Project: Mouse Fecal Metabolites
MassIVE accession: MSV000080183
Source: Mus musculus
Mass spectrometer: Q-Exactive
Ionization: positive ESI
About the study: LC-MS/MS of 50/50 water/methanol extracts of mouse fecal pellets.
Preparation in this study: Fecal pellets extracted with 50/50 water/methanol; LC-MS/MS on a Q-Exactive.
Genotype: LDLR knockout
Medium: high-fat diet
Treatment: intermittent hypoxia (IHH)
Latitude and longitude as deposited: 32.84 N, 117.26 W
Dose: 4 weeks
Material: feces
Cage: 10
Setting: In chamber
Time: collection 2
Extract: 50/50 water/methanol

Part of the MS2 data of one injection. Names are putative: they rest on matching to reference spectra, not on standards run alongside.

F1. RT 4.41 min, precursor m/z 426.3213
strong (>30%): 355.2629 [C24H35O2+ (loss of H9NO3)] 356.2662 373.2734 [C24H37O3+ (loss of 2 H2O + NH3)]
medium (5-30%): 213.1638 [C16H21+] 245.1533 337.2519 [C24H33O+ (loss of H11NO4)] 374.2770
weak (<5%): 107.0855 [C8H11+] 145.1013 [C11H13+] 147.1169 [C11H15+] 159.1167 [C12H15+] 199.1482 [C15H19+] 227.1788 [C17H23+] 319.2415
What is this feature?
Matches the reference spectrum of cholic acid. Formula C24H40O5, ion [M+NH4]+, structure CC(CCC(=O)O)C1CCC2C3C(O)CC4CC(O)CCC4(C)C3CC(O)C12C.

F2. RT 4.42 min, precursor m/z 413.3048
strong (>30%): 395.2944 [C27H39O2+ (loss of H2O)] 413.3050 [C27H41O3+ (precursor)]
medium (5-30%): 81.0700 [C6H9+] 95.0855 [C7H11+] 97.1011 107.0855 [C8H11+] 109.1012 [C8H13+] 119.0856 [C9H11+] 133.1013 [C10H13+] 145.1012 [C11H13+] 147.1169 [C11H15+] 157.1011 [C12H13+] 159.1168 [C12H15+] 396.2983
Which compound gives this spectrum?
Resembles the [M+H-H2O]+ spectrum of 9-acetyl-17-hydroxy-10,14-dimethyl-20-oxahexacyclo[11.9.0.0<2,10>.0<4,9>.0<14, 19>.0<19,21>]docosane (CC(=O)C12CCCCC1CC1C3CC4OC45CC(O)CCC5(C)C3CCC12C, m/z 369.2788); the precursor differs by +C2H4O. Ion formula C27H41O3+. The scaffold is a hypothesis.

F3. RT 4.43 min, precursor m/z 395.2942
strong (>30%): 81.0700 [C6H9+] 157.1011 [C12H13+] 395.2943 [C27H39O2+ (precursor)]
medium (5-30%): 95.0855 [C7H11+] 97.1012 [C7H13+] 105.0699 [C8H9+] 107.0855 [C8H11+] 109.1012 [C8H13+] 131.0856 [C10H11+] 143.0858 [C11H11+] 145.1013 [C11H13+] 159.1168 [C12H15+] 197.1328 [C15H17+] 211.1482 [C16H19+]
Best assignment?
Composition C27H39O2+; not identified further. Class: Steroids and steroid derivatives. Co-elutes with F2, which gives this ion as a fragment: possibly formed in the source.

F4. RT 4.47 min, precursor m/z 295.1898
strong (>30%): 137.0599 [C8H9O2+] 277.1794 [C17H25O3+ (loss of H2O)]
medium (5-30%): 81.0700 [C6H9+] 95.0855 [C7H11+] 111.0441 [C6H7O2+] 135.1170 [C10H15+] 138.0633 147.1169 [C11H15+] 161.0960 [C11H13O+] 203.1795 [C15H23+ (loss of C2H4O4)] 231.1742 [C16H23O+ (loss of CH2O2 + H2O)] 249.1848 [C16H25O2+ (loss of CH2O2)] 278.1823 295.1900 [C17H27O4+ (precursor)]
Identity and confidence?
Composition C17H27O4+; not identified further.

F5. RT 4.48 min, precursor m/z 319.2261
strong (>30%): 109.1012 [C8H13+] 123.1169 [C9H15+] 255.2103 [C19H27+ (loss of CH2O2 + H2O)] 273.2207 [C19H29O+ (loss of CH2O2)] 301.2153 [C20H29O2+ (loss of H2O)] 319.2261 [C20H31O3+ (precursor)]
medium (5-30%): 133.1013 [C10H13+] 147.1170 [C11H15+] 151.1118 [C10H15O+] 193.1226 [C12H17O2+] 199.1483 [C15H19+] 256.2137 274.2242 302.2185
What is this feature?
Composition C20H31O3+; not identified further.

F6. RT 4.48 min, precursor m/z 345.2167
strong (>30%): 284.2004 [C19H26NO+ (loss of CH3NO2)] 285.1956 [C18H25N2O+ (loss of C2H4O2)] 345.2172 [C20H29N2O3+ (precursor)]
medium (5-30%): 146.0602 [C9H8NO+] 147.0551 [C8H7N2O+] 161.0712 [C9H9N2O+] 172.0397 [C10H6NO2+] 205.0610 [C10H9N2O3+] 206.0689 [C10H10N2O3+•] 207.0765 [C10H11N2O3+] 219.0766 [C11H11N2O3+] 286.1990
weak (<5%): 162.0549 [C9H8NO2+] 216.0652 [C12H10NO3+]
What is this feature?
Ion C20H29N2O3+, likely [M+H]+ of C20H28N2O3; structure open.

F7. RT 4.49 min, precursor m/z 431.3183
strong (>30%): 395.2946 [C27H39O2+ (loss of 2 H2O)] 413.3051 [C27H41O3+ (loss of H2O)] 414.3090
medium (5-30%): 81.0700 [C6H9+] 95.0855 [C7H11+] 97.1012 [C7H13+] 107.0855 [C8H11+] 109.1013 [C8H13+] 119.0858 [C9H11+] 145.1013 [C11H13+] 147.1169 [C11H15+] 159.1168 [C12H15+] 396.2981 415.3196
Which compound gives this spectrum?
Composition C27H43O4+; not identified further.

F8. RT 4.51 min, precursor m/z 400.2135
strong (>30%): 81.0700 [C6H9+] 93.0699 [C7H9+] 95.0855 [C7H11+] 109.1013 [C8H13+] 119.0857 [C9H11+] 121.1013 [C9H13+] 126.0221 [C2H8NO3S+] 133.1015 [C10H13+] 135.1171 [C10H15+] 275.2000 [C18H27O2+]
medium (5-30%): 67.0545 107.0856 [C8H11+] 159.1167 [C12H15+] 161.1326 [C12H17+]
What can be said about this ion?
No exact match. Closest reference: FA 18:3 amide of taurine ([M+H]+ 386.2360), shifted by +13.9793 (+O -H2). So [M+H]+ of C20H33NO5S. Treat the relationship as a lead only.

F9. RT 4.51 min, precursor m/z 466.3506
strong (>30%): 395.2951 [C27H39O2+ (loss of H9NO3)] 413.3052 [C27H41O3+ (loss of 2 H2O + NH3)] 414.3080
medium (5-30%): 81.0700 [C6H9+] 95.0855 [C7H11+] 107.0855 [C8H11+] 121.1013 [C9H13+] 126.0221 128.0180 145.1013 [C11H13+] 147.1169 [C11H15+] 201.1642 [C15H21+] 397.3108 415.3192
What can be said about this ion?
Ion C27H48NO5+, likely [M+NH4]+ of C27H44O5; structure open.
Ranked candidates for C27H44O5 [M+NH4]+: CC(CCC(O)C(C)C(=O)O)C1CCC2C3C(O)C=C4CC(O)CCC4(C)C3CCC12C, p=0.12; 7beta,12alpha-Dihydroxy-3-oxo-5beta-cholestan-26-oic acid, CC(CCCC(C)C1CCC2C3C(O)CC4CC(=O)CCC4(C)C3CC(O)C12C)C(=O)O, p=0.07; C=CCC1C(O)C2C(CC(O)C3(C)C(C(C)CCC(=O)O)CCC23)C2(C)CCC(O)CC12, p=0.04; none of these, p=0.77

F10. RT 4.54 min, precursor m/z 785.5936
strong (>30%): 357.2787 [C24H37O2+]
medium (5-30%): 81.0700 [C6H9+] 95.0856 [C7H11+] 121.1012 [C9H13+] 135.1169 [C10H15+] 147.1170 [C11H15+] 149.1326 [C11H17+] 161.1325 [C12H17+] 175.1485 [C13H19+] 189.1645 [C14H21+] 215.1797 [C16H23+] 221.1538 [C14H21O2+] 275.2001 [C18H27O2+] 358.2820
Which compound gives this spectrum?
Composition C48H81O8+; not identified further. Class: Steroids and steroid derivatives.
Ranked candidates for C24H40O4 [2M+H]+: Hyodeoxycholic acid, CC(CCC(=O)O)C1CCC2C3CC(O)C4CC(O)CCC4(C)C3CCC12C, p=0.30; ChenoDeoxyCholic acid, CC(CCC(=O)O)C1CCC2C3C(O)CC4CC(O)CCC4(C)C3CCC12C, p=0.12; CC(CCC(=O)O)C1CCC2C3CCC4CC(O)CCC4(C)C3C(O)CC12C, p=0.04; none of these, p=0.54

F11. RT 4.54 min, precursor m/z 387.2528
strong (>30%): 311.1998 [C21H27O2+ (loss of C3H8O2)] 369.2425 [C24H33O3+ (loss of H2O)] 370.2459
medium (5-30%): 95.0855 [C7H11+] 97.0648 [C6H9O+] 155.0856 [C12H11+] 173.0963 [C12H13O+] 183.1170 [C14H15+] 197.1330 [C15H17+] 209.1327 [C16H17+] 210.1402 [C16H18+•] 312.2030 351.2320 [C24H31O2+ (loss of 2 H2O)] 387.2529 [C24H35O4+ (precursor)]
Annotation?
Composition C24H35O4+; not identified further. Class: Steroids and steroid derivatives.
Ranked candidates: 12alpha-hydroxy-3-oxochola-4,6-dien-24-oate, CC(CCC(=O)O)C1CCC2C3C=CC4=CC(=O)CCC4(C)C3CC(O)C12C as [M+H]+, p=0.30; 7alpha,12alpha-dihydroxy-3-oxochol-4-en-24-oate, CC(CCC(=O)O)C1CCC2C3C(O)CC4=CC(=O)CCC4(C)C3CC(O)C12C as [M+H-H2O]+, p=0.05; none of these, p=0.65

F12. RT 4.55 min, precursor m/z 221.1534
strong (>30%): 93.0700 [C7H9+] 107.0867 119.0856 [C9H11+] 121.1014 [C9H13+] 161.1324 [C12H17+ (loss of C2H4O2)] 185.1329 [C14H17+ (loss of 2 H2O)] 203.1433 [C14H19O+ (loss of H2O)] 221.1537 [C14H21O2+ (precursor)]
medium (5-30%): 58.0660 81.0700 [C6H9+] 95.0855 [C7H11+] 119.0496 [C8H7O+] 175.1485 [C13H19+ (loss of CH2O2)] 178.1253
Annotation?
Composition C14H21O2+; not identified further.

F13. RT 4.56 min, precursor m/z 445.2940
strong (>30%): 427.2843 [C27H39O4+ (loss of H2O)] 428.2877
medium (5-30%): 81.0700 [C6H9+] 95.0855 [C7H11+] 133.0651 [C9H9O+] 145.1014 [C11H13+] 155.0856 [C12H11+] 157.1033 173.0964 [C12H13O+] 183.1171 [C14H15+] 209.1327 [C16H17+] 211.1481 [C16H19+] 369.2422 [C24H33O3+ (loss of C3H8O2)] 445.2965 [C27H41O5+ (precursor)]
Identity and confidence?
Composition C27H41O5+; not identified further. Class: Steroids and steroid derivatives.

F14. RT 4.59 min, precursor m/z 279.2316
strong (>30%): 67.0546 [C5H7+] 81.0700 [C6H9+] 83.0856 [C6H11+] 93.0699 [C7H9+] 95.0855 [C7H11+] 109.1013 [C8H13+] 279.2304 [C18H31O2+ (precursor)]
medium (5-30%): 69.0702 [C5H9+] 97.1012 [C7H13+] 107.0855 [C8H11+] 113.0964 [C7H13O+] 121.1013 [C9H13+] 123.1170 [C9H15+] 135.1173 [C10H15+]
What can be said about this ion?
Composition C18H31O2+; not identified further. Class: Fatty Acyls.

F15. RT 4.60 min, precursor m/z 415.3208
strong (>30%): 397.3101 [C27H41O2+ (loss of H2O)] 398.3134
medium (5-30%): 81.0700 [C6H9+] 85.0284 [C4H5O2+] 95.0855 [C7H11+] 97.1012 [C7H13+] 107.0855 [C8H11+] 133.1013 [C10H13+] 145.1013 [C11H13+] 159.1167 [C12H15+] 213.1638 [C16H21+] 227.1794 [C17H23+] 255.2102 [C19H27+] 415.3208 [C27H43O3+ (precursor)]
Which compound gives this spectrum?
Composition C27H43O3+; not identified further.

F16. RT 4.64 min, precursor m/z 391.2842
strong (>30%): 149.0233 327.2675 [C23H35O+ (loss of CH2O2 + H2O)] 337.2519 [C24H33O+ (loss of 3 H2O)] 355.2628 [C24H35O2+ (loss of 2 H2O)] 356.2660 373.2733 [C24H37O3+ (loss of H2O)]
medium (5-30%): 107.0855 [C8H11+] 133.1013 [C10H13+] 145.1012 [C11H13+] 147.1169 [C11H15+] 159.1167 [C12H15+] 161.1323 [C12H17+] 215.1794 [C16H23+] 309.2566 [C23H33+ (loss of CH6O4)]
Which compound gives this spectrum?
12-Ketolithocholic acid, C24H38O4, [M+H]+, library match (level 2). SMILES CC(CCC(=O)O)C1CCC2C3CCC4CC(O)CCC4(C)C3CC(=O)C12C

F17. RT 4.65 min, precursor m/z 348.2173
strong (>30%): 109.1013 [C8H13+] 203.1071 [C13H15O2+] 285.1844 [C19H25O2+ (loss of CH5NO2)]
medium (5-30%): 67.0551 [C5H7+] 81.0706 [C6H9+] 95.0855 [C7H11+] 123.0818 133.1027 179.1454 239.1830 257.1941 286.1879 303.1989 331.1906 [C20H27O4+ (loss of NH3)]
Best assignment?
Ion C20H30NO4+, likely [M+NH4]+ of C20H26O4; structure open.
Ranked candidates for C20H26O4 [M+NH4]+: CC(C(=O)O)c1ccc2c(c1)CCC1C(C)(C(=O)O)CCCC21C, p=0.36; none of these, p=0.64

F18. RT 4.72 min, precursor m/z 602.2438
strong (>30%): 148.0041 486.2649
medium (5-30%): 487.2676 504.2765 [C26H43NNaO5S+ (loss of H2O4S)] 505.2814
weak (<5%): 81.0706 93.0703 95.0865 107.0866 121.1018 150.0007 361.2533 486.2017 488.2730
What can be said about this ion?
taurodeoxycholic acid 3-sulfate, CC(CCC(=O)NCCS(=O)(=O)O)C1CCC2C3CCC4CC(OS(=O)(=O)O)CCC4(C)C3CC(O)C12C or a close isomer (C26H45NO9S2, [M+Na]+).
Ranked candidates for C26H45NO9S2 [M+Na]+: taurodeoxycholic acid 3-sulfate, CC(CCC(=O)NCCS(=O)(=O)O)C1CCC2C3CCC4CC(OS(=O)(=O)O)CCC4(C)C3CC(O)C12C, p=0.35; Taurochenodeoxycholic acid 3-sulfate, CC(CCC(=O)NCCS(=O)(=O)O)C1CCC2C3C(O)CC4CC(OS(=O)(=O)O)CCC4(C)C3CCC12C, p=0.08; Taurochenodeoxycholic acid 7-sulfate, CC(CCC(=O)NCCS(=O)(=O)O)C1CCC2C3C(OS(=O)(=O)O)CC4CC(O)CCC4(C)C3CCC12C, p=0.05; none of these, p=0.52

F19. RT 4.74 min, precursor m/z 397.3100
strong (>30%): 81.0700 [C6H9+] 95.0855 [C7H11+] 105.0699 [C8H9+] 107.0856 [C8H11+] 109.1012 [C8H13+] 133.1013 [C10H13+] 145.1013 [C11H13+] 147.1169 [C11H15+] 159.1168 [C12H15+] 397.3103 [C27H41O2+ (precursor)]
medium (5-30%): 119.0857 [C9H11+] 131.0857 [C10H11+] 161.1325 [C12H17+] 173.1325 [C13H17+]
What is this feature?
Composition C27H41O2+; not identified further. Class: Steroids and steroid derivatives.
Ranked candidates: 3beta,7alpha-Dihydroxy-5-cholestenoate, CC(CCCC(C)C1CCC2C3C(O)C=C4CC(O)CCC4(C)C3CCC12C)C(=O)O as [M+H-2H2O]+, p=0.22; CC(CCCC(C)C1CCC2C3C=CC4=CC(O)CCC4(C)C3CCC12C)C(=O)O as [M+H-H2O]+, p=0.04; 3beta,4beta-dihydroxycholest-5-en-26-oate, CC(CCCC(C)C1CCC2C3CC=C4C(O)C(O)CCC4(C)C3CCC12C)C(=O)O as [M+H-2H2O]+, p=0.04; none of these, p=0.70

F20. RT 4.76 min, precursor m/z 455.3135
strong (>30%): 95.0855 [C7H11+] 107.0856 [C8H11+] 109.1013 [C8H13+] 119.0856 [C9H11+] 121.1013 [C9H13+] 145.1012 [C11H13+] 147.1189 159.1168 [C12H15+] 161.1325 [C12H17+] 173.1326 [C13H17+] 175.1482 [C13H19+] 187.1483 [C14H19+] 189.1640 [C14H21+] 201.1671
What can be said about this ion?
Composition C29H43O4+; not identified further.

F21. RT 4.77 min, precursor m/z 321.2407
strong (>30%): 71.0494 [C4H7O+] 81.0700 [C6H9+] 93.0699 [C7H9+] 95.0491 [C6H7O+] 95.0855 [C7H11+] 107.0856 [C8H11+] 109.1013 [C8H13+] 119.0856 [C9H11+] 121.1013 [C9H13+] 135.1170 [C10H15+] 153.1275 [C10H17O+] 175.1482 [C13H19+] 193.1590 [C13H21O+] 303.2309 [C20H31O2+ (loss of H2O)]
Best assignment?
Ion C20H33O3+, likely [M+H]+ of C20H32O3; structure open.

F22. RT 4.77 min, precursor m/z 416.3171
strong (>30%): 135.1170 [C10H15+] 357.2786 [C24H37O2+ (loss of C2H5NO)] 358.2818
medium (5-30%): 81.0700 [C6H9+] 95.0855 [C7H11+] 107.0855 [C8H11+] 109.1012 [C8H13+] 121.1012 [C9H13+] 133.1012 [C10H13+] 147.1170 [C11H15+] 149.1326 [C11H17+] 161.1324 [C12H17+] 175.1484 [C13H19+] 339.2680 [C24H35O+ (loss of C2H7NO2)]
What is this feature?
Composition C26H42NO3+; not identified further.

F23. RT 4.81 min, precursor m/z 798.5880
strong (>30%): 309.2567 [C23H33+] 355.2630 [C24H35O2+] 373.2737 [C24H37O3+] 391.2842 [C24H39O4+]
medium (5-30%): 145.1013 [C11H13+] 149.1326 [C11H17+] 310.2601 337.2519 [C24H33O+] 356.2662 374.2769 392.2875
weak (<5%): 215.1797 [C16H23+] 319.2414 338.2555
Best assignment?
Composition C48H80NO8+; not identified further. This ion alone may not settle the call.

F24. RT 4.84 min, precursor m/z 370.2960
strong (>30%): 85.0285 [C4H5O2+] 370.2953 [C21H40NO4+ (precursor)]
medium (5-30%): 60.0812 [C3H10N+] 86.0318 268.2629 [C17H34NO+]
weak (<5%): 69.0702 81.0700 95.0855 [C7H11+] 109.1012 121.1011 147.1169 [C11H15+] 311.2213 [C18H31O4+ (loss of C3H9N)] 325.2518 353.2470
Identity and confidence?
[M+H]+ of CAR 14:1, C21H39NO4 (rule-based lipid annotation).

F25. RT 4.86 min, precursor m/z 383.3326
strong (>30%): 81.0700 [C6H9+] 95.0855 [C7H11+] 109.1013 [C8H13+] 147.1170 [C11H15+] 383.3312 [C27H43O+ (precursor)]
medium (5-30%): 93.0699 [C7H9+] 107.0856 [C8H11+] 121.1013 [C9H13+] 133.1015 [C10H13+] 135.1170 [C10H15+] 149.1327 [C11H17+] 159.1169 [C12H15+] 161.1324 [C12H17+] 175.1481 [C13H19+]
Best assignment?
Composition C27H43O+; not identified further. Class: Steroids and steroid derivatives.

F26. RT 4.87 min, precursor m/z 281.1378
strong (>30%): 69.0338 [C4H5O+] 107.0856 [C8H11+] 135.0806 [C9H11O+]
medium (5-30%): 57.0340 [C3H5O+] 61.0288 [C2H5O2+] 83.0492 [C5H7O+] 85.0285 [C4H5O2+] 91.0390 [C3H7O3+] 111.0441 [C6H7O2+] 119.0858 [C9H11+] 129.0548 [C6H9O3+] 136.0841 147.0654 [C6H11O4+]
weak (<5%): 81.0336 [C5H5O+]
Identity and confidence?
Composition C15H21O5+; not identified further.
Ranked candidates for C15H22O6 [M+H-H2O]+: Cc1ccc(C2OC(CO)C(O)C(C(O)CO)O2)cc1C, p=0.27; Cc1ccc(C2OCC(O)C(C(O)C(O)CO)O2)cc1C, p=0.09; Cc1ccc(C2OCC(O)C(C(O)C(O)CO)O2)c(C)c1, p=0.07; none of these, p=0.57

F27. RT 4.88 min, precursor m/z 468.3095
strong (>30%): 104.1070 [C5H14NO+] 184.0735 [C5H15NO4P+]
medium (5-30%): 86.0965 [C5H12N+] 125.0000 [C2H6O4P+] 185.0772 468.3090 [C22H47NO7P+ (precursor)]
weak (<5%): 60.0812 [C3H10N+] 81.0701 95.0855 105.1104 109.1013 119.0858 285.2421 450.2985
What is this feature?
LPC 14:0, C22H46NO7P, [M+H]+; lysophosphatidylcholine by its class-specific fragments.

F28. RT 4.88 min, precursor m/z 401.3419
strong (>30%): 81.0701 [C6H9+] 95.0856 [C7H11+] 109.1012 [C8H13+] 121.1014 [C9H13+] 126.0222 135.1169 [C10H15+] 277.2156 [C18H29O2+]
medium (5-30%): 93.0700 [C7H9+] 107.0857 [C8H11+] 133.1013 [C10H13+] 147.1171 [C11H15+] 161.1326 [C12H17+] 383.2560 383.3334 [C27H43O+ (loss of H2O)]
Annotation?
Composition C27H45O2+; not identified further.

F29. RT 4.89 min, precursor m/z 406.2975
strong (>30%): 147.1169 [C11H15+] 325.2521 [C23H33O+ (loss of CH7NO3)] 355.2631 371.2580 [C24H35O3+ (loss of H2O + NH3)]
medium (5-30%): 126.0221 145.1014 [C11H13+] 159.1169 [C12H15+] 326.2549 337.2514 353.2475 [C24H33O2+ (loss of 2 H2O + NH3)] 369.2790 372.2616 373.2734 389.2686 [C24H37O4+ (loss of NH3)]
What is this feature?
Ion C24H40NO4+, likely [M+NH4]+ of C24H36O4; structure open.
Ranked candidates for C24H36O4 [M+NH4]+: 3,12-Diketocholanic acid, CC(CCC(=O)O)C1CCC2C3CCC4CC(=O)CCC4(C)C3CC(=O)C12C, p=0.45; 3,7-Diketocholanic acid, CC(CCC(=O)O)C1CCC2C3C(=O)CC4CC(=O)CCC4(C)C3CCC12C, p=0.07; none of these, p=0.48

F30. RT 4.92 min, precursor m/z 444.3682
strong (>30%): 85.0285 [C4H5O2+] 119.0857 [C9H11+] 444.3685 [C25H50NO5+ (precursor)]
medium (5-30%): 60.0812 [C3H10N+] 95.0856 [C7H11+] 135.0806 [C9H11O+] 144.1021 [C7H14NO2+]
weak (<5%): 81.0700 86.0318 107.0856 109.1012 149.0961 [C10H13O+] 165.0914 367.2845 [C22H39O4+ (loss of C3H11NO)]
What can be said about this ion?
Level 3: CAR 18:0;O | C25H49NO5 | [M+H]+.

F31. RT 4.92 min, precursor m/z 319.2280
strong (>30%): 67.0546 [C5H7+] 81.0700 [C6H9+] 83.0492 [C5H7O+] 84.0446 93.0700 [C7H9+] 95.0855 [C7H11+] 107.0857 [C8H11+] 109.1013 [C8H13+] 121.1015 [C9H13+] 123.1171 [C9H15+] 125.0964 [C8H13O+] 133.1014 [C10H13+] 255.2104 [C19H27+ (loss of CH2O2 + H2O)] 273.2208 [C19H29O+ (loss of CH2O2)]
Best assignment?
Composition C20H31O3+; not identified further.
Ranked candidates for C20H30O3 [M+H]+: Isosteviol, CC12CCC3C(CCC4C(C)(C(=O)O)CCCC34C)(CC1=O)C2, p=0.27; Steviol, C=C1CC23CCC4C(C)(C(=O)O)CCCC4(C)C2CCC1(O)C3, p=0.08; C=C1CCC2C(C)(C(=O)O)CCCC2(C)C1CCC(C=O)=CC, p=0.06; C=C1CCC2C(C)(C(=O)O)CCCC2(C)C1CCC(C)=CC=O, p=0.04; CC1(C=CO)CCC2C(=CCC3C(C)(C(=O)O)CCCC23C)C1, p=0.04; none of these, p=0.51

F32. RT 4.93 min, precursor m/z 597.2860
strong (>30%): 126.0220 [C2H8NO3S+] 464.2832 [C22H42NO9+] 465.2864
medium (5-30%): 135.1168 [C10H15+] 149.1325 [C11H17+] 161.1324 [C12H17+] 175.1483 [C13H19+] 201.1641 [C15H21+] 208.0637 [C7H14NO4S+] 215.1796 [C16H23+] 321.2572 339.2680 [C24H35O+] 466.2854 482.2947 [C23H48NO5S2+]
Best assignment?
Taurochenodeoxycholic acid 3-sulfate, CC(CCC(=O)NCCS(=O)(=O)O)C1CCC2C3C(O)CC4CC(OS(=O)(=O)O)CCC4(C)C3CCC12C or a close isomer (C26H45NO9S2, [M+NH4]+).
Ranked candidates for C26H45NO9S2 [M+NH4]+: Taurochenodeoxycholic acid 3-sulfate, CC(CCC(=O)NCCS(=O)(=O)O)C1CCC2C3C(O)CC4CC(OS(=O)(=O)O)CCC4(C)C3CCC12C, p=0.38; Taurochenodeoxycholic acid 7-sulfate, CC(CCC(=O)NCCS(=O)(=O)O)C1CCC2C3C(OS(=O)(=O)O)CC4CC(O)CCC4(C)C3CCC12C, p=0.12; taurodeoxycholic acid 3-sulfate, CC(CCC(=O)NCCS(=O)(=O)O)C1CCC2C3CCC4CC(OS(=O)(=O)O)CCC4(C)C3CC(O)C12C, p=0.09; none of these, p=0.41

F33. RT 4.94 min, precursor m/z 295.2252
strong (>30%): 67.0546 [C5H7+] 71.0858 [C5H11+] 81.0700 [C6H9+] 93.0699 [C7H9+] 95.0855 [C7H11+] 97.1013 [C7H13+] 99.0805 [C6H11O+] 107.0855 [C8H11+] 109.1012 [C8H13+] 121.1012 [C9H13+] 125.0963 [C8H13O+] 133.0650 [C9H9O+] 277.2154 [C18H29O2+ (loss of H2O)] 279.2357
What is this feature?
Composition C18H31O3+; not identified further.
